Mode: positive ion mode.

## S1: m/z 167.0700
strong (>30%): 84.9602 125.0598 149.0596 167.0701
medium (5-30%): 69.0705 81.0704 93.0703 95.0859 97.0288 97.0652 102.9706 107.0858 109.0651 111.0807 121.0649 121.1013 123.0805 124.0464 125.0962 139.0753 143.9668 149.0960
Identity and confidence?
Ion C9H11O3+, likely [M+H]+ of C9H10O3; structure open. Estimated probability 1.00. It comes off at 2.3 min.
Structure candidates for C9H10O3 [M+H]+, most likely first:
  3-(4-hydroxyphenyl)propionic acid, O=C(O)CCc1ccc(O)cc1, p=17%
  not listed, p=83%
Annotated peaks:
  69.0705: C5H9+
  81.0704: C6H9+
  93.0703: C7H9+
  95.0859: C7H11+
  97.0288: C5H5O2+
  97.0652: C6H9O+
  109.0651: C7H9O+
  111.0807: C7H11O+
  121.0649: C8H9O+
  123.0805: C8H11O+
  125.0598: C7H9O2+
  139.0753: C8H11O2+
  149.0596: C9H9O2+
  167.0701: C9H11O3+ precursor

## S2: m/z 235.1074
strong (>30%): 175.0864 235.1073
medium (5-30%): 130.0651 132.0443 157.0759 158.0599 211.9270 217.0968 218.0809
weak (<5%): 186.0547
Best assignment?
Ion C12H15N2O3+, likely [M+H]+ of C12H14N2O3; structure open. Estimated probability 0.93. It comes off at 2.3 min.
Structure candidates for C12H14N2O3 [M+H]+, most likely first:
  COC(=O)C(N)CC1C(=O)Nc2ccccc21 (in silico), p=15%
  COC(=O)CC1c2ccccc2NC(=O)C1N, p=5%
  COC(=O)C1CC2c3ccccc3NOC2N1, p=5%
  COC(=O)C1CC2(O)c3ccccc3NC2N1, p=5%
  not listed, p=70%
Annotated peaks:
  130.0651: C9H8N+
  132.0443: C8H6NO+
  157.0759: C10H9N2+
  158.0599: C10H8NO+
  175.0864: C10H11N2O+
  217.0968: C12H13N2O2+
  218.0809: C12H12NO3+
  235.1073: C12H15N2O3+ precursor

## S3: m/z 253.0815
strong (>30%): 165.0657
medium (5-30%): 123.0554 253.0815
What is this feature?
The ion is C11H13N2O5+. Estimated probability 0.94. It comes off at 2.3 min.
Annotated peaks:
  123.0554: C6H7N2O+
  165.0657: C8H9N2O2+
  253.0815: C11H13N2O5+ precursor

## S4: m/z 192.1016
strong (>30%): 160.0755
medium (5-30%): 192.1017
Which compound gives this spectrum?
The ion is C11H14NO2+. Estimated probability 0.99. It comes off at 2.3 min.
Annotated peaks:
  160.0755: C10H10NO+
  192.1017: C11H14NO2+ precursor

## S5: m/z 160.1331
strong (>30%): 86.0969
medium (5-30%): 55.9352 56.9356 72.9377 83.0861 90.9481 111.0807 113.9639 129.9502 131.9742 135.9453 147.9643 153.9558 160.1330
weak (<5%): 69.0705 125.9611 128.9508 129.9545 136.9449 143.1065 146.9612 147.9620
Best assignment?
The ion is C8H18NO2+. Estimated probability 1.00. It comes off at 2.4 min.
Annotated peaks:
  83.0861: C6H11+
  86.0969: C5H12N+
  111.0807: C7H11O+
  160.1330: C8H18NO2+ precursor

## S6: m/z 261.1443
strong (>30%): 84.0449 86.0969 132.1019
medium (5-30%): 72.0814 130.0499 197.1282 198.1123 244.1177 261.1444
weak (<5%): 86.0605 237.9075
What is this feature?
Neutral formula C11H20N2O5 ([M+H]+); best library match gamma-Glutamylleucine, SMILES CC(C)CC(N=C(O)CCC(N)C(=O)O)C(=O)O. Stereochemistry is not determined. It comes off at 2.4 min.
Annotated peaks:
  84.0449: C4H6NO+
  86.0605: C4H8NO+
  86.0969: C5H12N+
  130.0499: C5H8NO3+
  132.1019: C6H14NO2+
  198.1123: C10H16NO3+
  244.1177: C11H18NO5+
  261.1444: C11H21N2O5+ precursor

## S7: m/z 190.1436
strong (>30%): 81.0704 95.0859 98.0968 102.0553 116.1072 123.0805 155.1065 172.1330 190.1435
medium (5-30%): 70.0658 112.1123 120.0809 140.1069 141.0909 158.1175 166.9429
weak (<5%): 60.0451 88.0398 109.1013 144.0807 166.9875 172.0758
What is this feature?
Ion C9H20NO3+, likely [M+H]+ of C9H19NO3; structure open. Estimated probability 0.95. It comes off at 2.4 min.
Annotated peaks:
  60.0451: C2H6NO+
  70.0658: C4H8N+
  81.0704: C6H9+
  95.0859: C7H11+
  98.0968: C6H12N+
  102.0553: C4H8NO2+
  112.1123: C7H14N+
  116.1072: C6H14NO+
  120.0809: C8H10N+
  123.0805: C8H11O+
  140.1069: C8H14NO+
  141.0909: C8H13O2+
  155.1065: C9H15O2+
  158.1175: C8H16NO2+
  172.1330: C9H18NO2+
  190.1435: C9H20NO3+ precursor

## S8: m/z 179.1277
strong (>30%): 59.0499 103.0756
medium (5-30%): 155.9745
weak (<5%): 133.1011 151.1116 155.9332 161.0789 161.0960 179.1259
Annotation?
Ion C8H19O4+, likely [M+H]+ of C8H18O4; structure open. Estimated probability 0.98. It comes off at 2.4 min.
Structure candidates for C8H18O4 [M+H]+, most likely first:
  2-(2-(2-ethoxyethoxy)ethoxy)ethanol, COCCOCCOCCOC, p=14%
  not listed, p=86%
Annotated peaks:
  59.0499: C3H7O+
  103.0756: C5H11O2+
  179.1259: C8H19O4+ precursor

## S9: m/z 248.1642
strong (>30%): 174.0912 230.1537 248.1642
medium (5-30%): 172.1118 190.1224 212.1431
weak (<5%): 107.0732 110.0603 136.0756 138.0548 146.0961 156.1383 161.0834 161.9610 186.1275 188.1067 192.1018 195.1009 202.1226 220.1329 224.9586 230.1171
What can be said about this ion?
Ion C15H22NO2+, likely [M+H]+ of C15H21NO2; structure open. Estimated probability 0.95. It comes off at 2.4 min.
Structure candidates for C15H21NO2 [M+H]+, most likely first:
  Cc1cccc(C(=O)C2CC(C)(C)OC2(C)C)n1, p=5%
  Cc1ccnc(C(=O)C2CC(C)(C)OC2(C)C)c1, p=5%
  not listed, p=90%
Annotated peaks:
  110.0603: C6H8NO+
  136.0756: C8H10NO+
  156.1383: C9H18NO+
  172.1118: C12H14N+
  174.0912: C11H12NO+
  190.1224: C12H16NO+
  192.1018: C11H14NO2+
  212.1431: C15H18N+
  230.1537: C15H20NO+
  248.1642: C15H22NO2+ precursor

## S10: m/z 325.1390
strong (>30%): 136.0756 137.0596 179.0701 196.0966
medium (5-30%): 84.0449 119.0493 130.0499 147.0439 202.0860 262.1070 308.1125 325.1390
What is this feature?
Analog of Glutamyltyrosine (NC(CCC(=O)NC(Cc1ccc(O)cc1)C(=O)O)C(=O)O); mass difference +14.0157, +CH2. Formula C15H20N2O6, [M+H]+. Probably one more CH2 (methylated form or homolog); the site is not known. It comes off at 2.5 min.
Annotated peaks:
  84.0449: C4H6NO+
  119.0493: C8H7O+
  130.0499: C5H8NO3+
  136.0756: C8H10NO+
  137.0596: C8H9O2+
  147.0439: C9H7O2+
  179.0701: C10H11O3+
  196.0966: C10H14NO3+
  202.0860: C12H12NO2+
  262.1070: C14H16NO4+
  308.1125: C15H18NO6+
  325.1390: C15H21N2O6+ precursor

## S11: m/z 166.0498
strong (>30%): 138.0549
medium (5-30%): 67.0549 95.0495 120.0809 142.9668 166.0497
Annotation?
The ion is C8H8NO3+. Estimated probability 0.99. It comes off at 2.5 min.
Annotated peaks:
  67.0549: C5H7+
  95.0495: C6H7O+
  138.0549: C7H8NO2+
  166.0497: C8H8NO3+ precursor

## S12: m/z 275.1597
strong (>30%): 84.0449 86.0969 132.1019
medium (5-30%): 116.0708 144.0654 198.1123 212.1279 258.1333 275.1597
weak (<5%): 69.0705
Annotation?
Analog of gamma-Glutamylleucine (CC(C)CC(N=C(O)CCC(N)C(=O)O)C(=O)O); mass difference +14.0157, +CH2. That gives C12H22N2O5 ([M+H]+). Most simply one more CH2 (methylated form or homolog), position undetermined. It comes off at 2.5 min.
Annotated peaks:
  84.0449: C4H6NO+
  86.0969: C5H12N+
  116.0708: C5H10NO2+
  132.1019: C6H14NO2+
  144.0654: C6H10NO3+
  198.1123: C10H16NO3+
  212.1279: C11H18NO3+
  258.1333: C12H20NO5+
  275.1597: C12H23N2O5+ precursor

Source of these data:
Source given for the study: environmental samples
Study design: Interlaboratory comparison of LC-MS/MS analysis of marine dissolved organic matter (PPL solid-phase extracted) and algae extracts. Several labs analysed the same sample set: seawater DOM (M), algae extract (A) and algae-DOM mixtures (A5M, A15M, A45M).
Material: algae extract
Extract: PPL solid-phase extraction
Method: laboratory 9
Title: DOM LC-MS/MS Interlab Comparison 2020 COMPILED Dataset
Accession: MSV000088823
